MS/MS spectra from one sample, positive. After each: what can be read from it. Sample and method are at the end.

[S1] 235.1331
8-33%: 83.0129 [C4H3O2+] 111.0441 [C6H7O2+] 137.0961 [C9H13O+ (C5H6O2 lost)]. >33%: 83.0493 [C5H7O+] 95.0855 [C7H11+] 123.1168 [C9H15+] 133.1011 [C10H13+] 151.0754 [C9H11O2+ (C5H8O lost)] 151.1117 [C10H15O+ (C4H4O2 lost)] 161.0962 [C11H13O+ (C3H6O2 lost)] 161.1325 [C12H17+ (C2H2O3 lost)] 175.1117 [C12H15O+ (C2H4O2 lost)] 189.1274 [C13H17O+ (CH2O2 lost)] 235.1329 [C14H19O3+ (precursor)].
ID: The ion is C14H19O3+. Estimated probability 1.00. Eluted at 520 s.

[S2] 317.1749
8-33%: 81.0701 [C6H9+] 93.0700 [C7H9+] 107.0856 [C8H11+] 119.0855 [C9H11+] 135.0803 [C9H11O+] 137.0597 [C8H9O2+] 187.1116 [C13H15O+] 215.1068 [C14H15O2+] 225.1278 [C16H17O+ (C3H8O3 lost)] 257.1533 [C17H21O2+ (C2H4O2 lost)] 261.1122 [C15H17O4+ (C4H8 lost)] 271.1693 [C18H23O2+ (CH2O2 lost)] 299.1644 [C19H23O3+ (H2O lost)]. >33%: 317.1747 [C19H25O4+ (precursor)].
ID: The ion is C19H25O4+. Estimated probability 0.99. Eluted at 520 s.

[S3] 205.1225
8-33%: 107.0856 [C8H11+ (C5H6O2 lost)] 113.0597 [C6H9O2+ (C7H8 lost)] 123.1168 [C9H15+ (C4H2O2 lost)] 187.1117 [C13H15O+ (H2O lost)]. >33%: 81.0701 [C6H9+] 85.0285 [C4H5O2+] 95.0856 [C7H11+] 109.1012 [C8H13+ (C5H4O2 lost)] 121.1012 [C9H13+ (C4H4O2 lost)] 135.1168 [C10H15+ (C3H2O2 lost)] 145.1012 [C11H13+ (C2H4O2 lost)] 149.0598 [C9H9O2+ (C4H8 lost)] 149.1326 [C11H17+ (C2O2 lost)] 205.1224 [C13H17O2+ (precursor)].
ID: The ion is C13H17O2+. Estimated probability 0.99. Eluted at 520 s.

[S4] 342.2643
<8%: 181.1586 [C12H21O+]. 8-33%: 157.0496 [C7H9O4+] 283.1904 [C16H27O4+ (C3H9N lost)]. >33%: 85.0285 [C4H5O2+] 342.2641 [C19H36NO4+ (precursor)].
ID: Level 3: CAR 12:1 | C19H35NO4 | [M+H]+. Eluted at 521 s.

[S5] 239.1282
8-33%: 153.0910 [C9H13O2+ (C4H6O2 lost)] 197.1171 [C11H17O3+ (C2H2O lost)]. >33%: 85.0285 [C4H5O2+] 95.0855 [C7H11+] 97.0648 [C6H9O+] 107.0855 [C8H11+] 125.0961 [C8H13O+] 137.0961 [C9H13O+] 139.0753 [C8H11O2+] 161.0961 [C11H13O+ (C2H6O3 lost)] 163.0753 [C10H11O2+ (C3H8O2 lost)] 179.1066 [C11H15O2+ (C2H4O2 lost)] 221.1173 [C13H17O3+ (H2O lost)] 239.1271 [C13H19O4+ (precursor)].
ID: C13H19O4+; most likely C13H18O4 as [M+H]+. No structure assigned. Estimated probability 0.96. Eluted at 521 s.

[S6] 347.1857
8-33%: 81.0701 [C6H9+] 93.0699 [C7H9+] 95.0855 [C7H11+] 107.0855 [C8H11+] 109.0648 [C7H9O+] 109.1012 [C8H13+] 119.0855 [C9H11+] 121.1011 [C9H13+] 133.1012 [C10H13+] 151.0754 [C9H11O2+] 269.1537 [C18H21O2+ (C2H6O3 lost)] 287.1642 [C18H23O3+ (C2H4O2 lost)]. >33%: 329.1747 [C20H25O4+ (H2O lost)] 347.1848 [C20H27O5+ (precursor)].
ID: The ion is C20H27O5+. Estimated probability 1.00. Eluted at 522 s.

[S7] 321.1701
8-33%: 95.0855 [C7H11+] 109.1012 [C8H13+] 135.0804 [C9H11O+] 175.1119 [C12H15O+]. >33%: 107.0856 [C8H11+] 109.0649 [C7H9O+] 111.0440 [C6H7O2+] 153.0910 [C9H13O2+] 195.1014 [C11H15O3+] 197.0808 [C10H13O4+] 249.1484 [C15H21O3+ (C3H4O2 lost)] 261.1486 [C16H21O3+ (C2H4O2 lost)] 303.1589 [C18H23O4+ (H2O lost)] 321.1691 [C18H25O5+ (precursor)].
ID: The ion is C18H25O5+. Estimated probability 1.00. Eluted at 522 s.

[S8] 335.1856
8-33%: 95.0856 [C7H11+] 107.0856 [C8H11+] 119.0856 [C9H11+] 121.1011 [C9H13+] 129.0546 [C6H9O3+] 135.0805 [C9H11O+] 149.0598 [C9H9O2+] 205.1224 [C13H17O2+] 219.1017 [C13H15O3+] 317.1738 [C19H25O4+ (H2O lost)]. >33%: 97.0285 [C5H5O2+] 233.1174 [C14H17O3+] 303.1591 [C18H23O4+ (CH4O lost)] 335.1839 [C19H27O5+ (precursor)].
ID: The ion is C19H27O5+. Estimated probability 1.00. Eluted at 523 s.

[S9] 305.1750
8-33%: 107.0856 [C8H11+] 109.0648 [C7H9O+] 113.0598 [C6H9O2+] 125.0961 [C8H13O+] 151.1119 [C10H15O+] 159.1169 [C12H15+] 169.1223 [C10H17O2+] 245.1537 [C16H21O2+ (C2H4O2 lost)] 247.1332 [C15H19O3+ (C3H6O lost)] 259.1694 [C17H23O2+ (CH2O2 lost)]. >33%: 137.0598 [C8H9O2+] 163.0754 [C10H11O2+] 287.1642 [C18H23O3+ (H2O lost)] 305.1747 [C18H25O4+ (precursor)].
ID: The ion is C18H25O4+. Estimated probability 0.99. Eluted at 523 s.

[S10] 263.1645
8-33%: 105.0699 [C8H9+] 145.1012 [C11H13+] 149.0961 [C10H13O+] 157.1012 [C12H13+] 159.1169 [C12H15+] 175.1117 [C12H15O+ (C4H8O2 lost)] 185.1324 [C14H17+ (C2H6O3 lost)] 187.1116 [C13H15O+ (C3H8O2 lost)] 203.1430 [C14H19O+ (C2H4O2 lost)] 245.1537 [C16H21O2+ (H2O lost)]. >33%: 119.0855 [C9H11+] 133.1011 [C10H13+] 161.0961 [C11H13O+] 263.1641 [C16H23O3+ (precursor)].
ID: The ion is C16H23O3+. Estimated probability 1.00. Eluted at 523 s.

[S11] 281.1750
<8%: 95.0491 [C6H7O+] 119.0856 [C9H11+] 139.0390 [C7H7O3+] 165.0910 [C10H13O2+] 221.1532 [C14H21O2+ (C2H4O2 lost)] 225.1120 [C12H17O4+ (C4H8 lost)]. 8-33%: 101.0597 [C5H9O2+] 109.1012 [C8H13+]. >33%: 129.0545 [C6H9O3+] 193.0859 [C11H13O3+ (C5H12O lost)] 249.1486 [C15H21O3+ (CH4O lost)] 281.1748 [C16H25O4+ (precursor)].
ID: The ion is C16H25O4+. Estimated probability 1.00. Eluted at 525 s.

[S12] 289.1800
8-33%: 109.0647 [C7H9O+] 125.0596 [C7H9O2+] 133.1011 [C10H13+] 145.1011 [C11H13+] 165.0910 [C10H13O2+] 171.1168 [C13H15+] 177.0909 [C11H13O2+] 187.1480 [C14H19+] 191.1064 [C12H15O2+ (C6H10O lost)] 213.1274 [C15H17O+ (C3H8O2 lost)]. >33%: 85.0285 [C4H5O2+] 151.0753 [C9H11O2+] 271.1691 [C18H23O2+ (H2O lost)] 289.1793 [C18H25O3+ (precursor)].
ID: The ion is C18H25O3+. Estimated probability 1.00. Eluted at 526 s.

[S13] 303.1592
<8%: 175.1116 [C12H15O+] 177.0544 [C10H9O3+] 187.0750 [C12H11O2+]. 8-33%: 83.0856 [C6H11+] 161.0596 [C10H9O2+] 161.0959 [C11H13O+] 201.0908 [C13H13O2+] 202.0986 [C13H14O2+•] 203.1064 [C13H15O2+] 227.1065 [C15H15O2+ (C3H8O2 lost)] 243.1378 [C16H19O2+ (C2H4O2 lost)] 261.1484 [C16H21O3+ (C2H2O lost)]. >33%: 245.1171 [C15H17O3+ (C3H6O lost)] 303.1588 [C18H23O4+ (precursor)].
ID: The ion is C18H23O4+. Estimated probability 1.00. Eluted at 528 s.

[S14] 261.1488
<8%: 83.0493 [C5H7O+] 159.1167 [C12H15+] 173.0961 [C12H13O+ (C4H8O2 lost)] 173.1324 [C13H17+ (C3H4O3 lost)] 183.1167 [C14H15+ (C2H6O3 lost)] 243.1379 [C16H19O2+ (H2O lost)]. 8-33%: 131.0855 [C10H11+] 149.0961 [C10H13O+] 159.0804 [C11H11O+] 161.0960 [C11H13O+] 177.0909 [C11H13O2+ (C5H8O lost)] 201.1272 [C14H17O+ (C2H4O2 lost)]. >33%: 187.1116 [C13H15O+ (C3H6O2 lost)] 261.1486 [C16H21O3+ (precursor)].
ID: The ion is C16H21O3+. Estimated probability 1.00. Possibly an in-source product of S13. Eluted at 528 s.

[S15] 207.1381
<8%: 105.0698 [C8H9+] 107.0854 [C8H11+] 123.0803 [C8H11O+ (C5H8O lost)] 133.1011 [C10H13+ (C3H6O2 lost)] 147.0804 [C10H11O+ (C3H8O lost)] 149.0961 [C10H13O+ (C3H6O lost)] 151.0753 [C9H11O2+ (C4H8 lost)] 161.1326 [C12H17+ (CH2O2 lost)] 189.1272 [C13H17O+ (H2O lost)]. 8-33%: 119.0854 [C9H11+ (C4H8O2 lost)] 137.0596 [C8H9O2+ (C5H10 lost)] 147.1167 [C11H15+ (C2H4O2 lost)] 165.1273 [C11H17O+ (C2H2O lost)]. >33%: 207.1379 [C13H19O2+ (precursor)].
ID: The ion is C13H19O2+. Estimated probability 1.00. Eluted at 529 s.

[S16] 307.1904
8-33%: 93.0698 [C7H9+] 95.0491 [C6H7O+] 95.0855 [C7H11+] 107.0854 [C8H11+] 109.1012 [C8H13+] 145.1011 [C11H13+] 173.1324 [C13H17+] 181.0858 [C10H13O3+] 215.1428 [C15H19O+ (C3H8O3 lost)]. >33%: 121.1011 [C9H13+] 195.1014 [C11H15O3+] 233.1535 [C15H21O2+ (C3H6O2 lost)] 289.1794 [C18H25O3+ (H2O lost)] 307.1893 [C18H27O4+ (precursor)].
ID: The ion is C18H27O4+. Estimated probability 0.99. Eluted at 530 s.

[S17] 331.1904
8-33%: 81.0700 [C6H9+] 105.0698 [C8H9+] 107.0855 [C8H11+] 109.0647 [C7H9O+] 119.0854 [C9H11+] 121.1010 [C9H13+] 123.0803 [C8H11O+] 135.0804 [C9H11O+] 149.0960 [C10H13O+] 151.0753 [C9H11O2+] 159.1167 [C12H15+] 271.1693 [C18H23O2+ (C2H4O2 lost)] 313.1798 [C20H25O3+ (H2O lost)]. >33%: 331.1901 [C20H27O4+ (precursor)].
ID: The ion is C20H27O4+. Estimated probability 1.00. Eluted at 530 s.

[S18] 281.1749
8-33%: 95.0854 [C7H11+] 107.0855 [C8H11+] 133.1011 [C10H13+] 231.1379 [C15H19O2+ (CH6O2 lost)]. >33%: 109.1012 [C8H13+] 119.0855 [C9H11+] 129.0545 [C6H9O3+] 189.0908 189.1272 [C13H17O+ (C3H8O3 lost)] 191.1065 [C12H15O2+ (C4H10O2 lost)] 193.0859 [C11H13O3+ (C5H12O lost)] 249.1492 [C15H21O3+ (CH4O lost)] 263.1635 [C16H23O3+ (H2O lost)] 281.1758 [C16H25O4+ (precursor)].
ID: The ion is C16H25O4+. Estimated probability 1.00. Eluted at 532 s.

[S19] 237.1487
<8%: 81.0700 [C6H9+] 85.0284 [C4H5O2+] 93.0698 [C7H9+] 95.0855 [C7H11+] 107.0855 [C8H11+] 205.1222 [C13H17O2+ (CH4O lost)]. 8-33%: 99.0440 [C5H7O2+] 125.0596 [C7H9O2+] 135.1166 [C10H15+] 159.1168 [C12H15+ (C2H6O3 lost)] 177.1272 [C12H17O+ (C2H4O2 lost)] 237.1482 [C14H21O3+ (precursor)]. >33%: 121.1011 [C9H13+] 219.1379 [C14H19O2+ (H2O lost)].
ID: C14H21O3+; most likely C14H20O3 as [M+H]+. No structure assigned. Estimated probability 0.71. Eluted at 532 s.

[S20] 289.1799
8-33%: 107.0491 [C7H7O+] 107.0855 [C8H11+] 109.0647 [C7H9O+] 145.1011 [C11H13+] 149.0598 [C9H9O2+] 151.0753 [C9H11O2+] 161.0597 [C10H9O2+] 229.1588 [C16H21O+ (C2H4O2 lost)] 247.1693 [C16H23O2+ (C2H2O lost)]. >33%: 173.0961 [C12H13O+] 187.1116 [C13H15O+] 215.1067 [C14H15O2+ (C4H10O lost)] 271.1692 [C18H23O2+ (H2O lost)] 289.1796 [C18H25O3+ (precursor)].
ID: The ion is C18H25O3+. Estimated probability 1.00. Eluted at 533 s.

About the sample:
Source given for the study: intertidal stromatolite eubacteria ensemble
Acquired on: Q Exactive
Site: S9
Method: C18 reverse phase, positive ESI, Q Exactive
Extract: methanol (100%)
Material: pool water (dissolved organic matter)
Setting: marine water
Dataset: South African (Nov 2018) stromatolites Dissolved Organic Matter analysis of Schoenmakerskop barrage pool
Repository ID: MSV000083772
